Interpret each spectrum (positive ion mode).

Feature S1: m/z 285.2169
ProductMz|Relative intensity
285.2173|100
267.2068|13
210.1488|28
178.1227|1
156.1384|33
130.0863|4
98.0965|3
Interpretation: C15H29N2O3+; most likely C15H28N2O3 as [M+H]+. No structure assigned. Observed at 251 s.
Peaks: 98.0965 C6H12N+; 130.0863 C6H12NO2+; 156.1384 C9H18NO+; 210.1488 C12H20NO2+; 267.2068 C15H27N2O2+; 285.2173 C15H29N2O3+ (precursor)

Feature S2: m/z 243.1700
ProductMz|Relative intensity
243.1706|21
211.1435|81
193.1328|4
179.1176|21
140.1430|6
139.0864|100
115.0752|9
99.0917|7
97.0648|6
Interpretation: C12H23N2O3+; most likely C12H22N2O3 as [M+H]+. No structure assigned. Observed at 254 s.
Peaks: 97.0648 C6H9O+; 99.0917 C5H11N2+; 115.0752 C6H11O2+; 139.0864 C7H11N2O+; 140.1430 C9H18N+; 179.1176 C10H15N2O+; 193.1328 C11H17N2O+; 211.1435 C11H19N2O2+; 243.1706 C12H23N2O3+ (precursor)

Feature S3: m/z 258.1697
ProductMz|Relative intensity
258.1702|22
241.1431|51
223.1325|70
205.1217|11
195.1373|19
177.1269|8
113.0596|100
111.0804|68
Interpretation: Composition C13H24NO4+; not identified further. Likely class: Lactones. Observed at 305 s.
Peaks: 111.0804 C7H11O+; 113.0596 C6H9O2+; 177.1269 C12H17O+; 195.1373 C12H19O2+; 205.1217 C13H17O2+; 223.1325 C13H19O3+; 241.1431 C13H21O4+; 258.1702 C13H24NO4+ (precursor)

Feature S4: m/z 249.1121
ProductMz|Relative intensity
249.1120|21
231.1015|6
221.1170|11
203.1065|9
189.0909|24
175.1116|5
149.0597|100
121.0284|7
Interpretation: Composition C14H17O4+; not identified further. Observed at 354 s.
Peaks: 121.0284 C7H5O2+; 149.0597 C9H9O2+; 175.1116 C12H15O+; 189.0909 C12H13O2+; 203.1065 C13H15O2+; 221.1170 C13H17O3+; 231.1015 C14H15O3+; 249.1120 C14H17O4+ (precursor)

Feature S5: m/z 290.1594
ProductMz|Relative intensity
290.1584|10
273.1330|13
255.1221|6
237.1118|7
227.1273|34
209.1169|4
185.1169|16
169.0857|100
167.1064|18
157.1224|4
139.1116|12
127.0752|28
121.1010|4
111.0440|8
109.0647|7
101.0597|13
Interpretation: Composition C13H24NO6+; not identified further. Observed at 196 s.
Peaks: 101.0597 C5H9O2+; 109.0647 C7H9O+; 111.0440 C6H7O2+; 121.1010 C9H13+; 127.0752 C7H11O2+; 139.1116 C9H15O+; 157.1224 C9H17O2+; 167.1064 C10H15O2+; 169.0857 C9H13O3+; 185.1169 C10H17O3+; 209.1169 C12H17O3+; 227.1273 C12H19O4+; 237.1118 C13H17O4+; 255.1221 C13H19O5+; 273.1330 C13H21O6+; 290.1584 C13H24NO6+ (precursor)

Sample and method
Organism: Homo sapiens
Mass spectrometer: LTQ Orbitrap Velos
Material: primary human airway epithelial cells
Time: 0 h
Treatment: icMERS-CoV infection
Method: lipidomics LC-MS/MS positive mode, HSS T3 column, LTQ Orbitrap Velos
Data set: Primary human airway epithelial cells lipidome response to an icMERS coronavirus MHAE003
Keywords: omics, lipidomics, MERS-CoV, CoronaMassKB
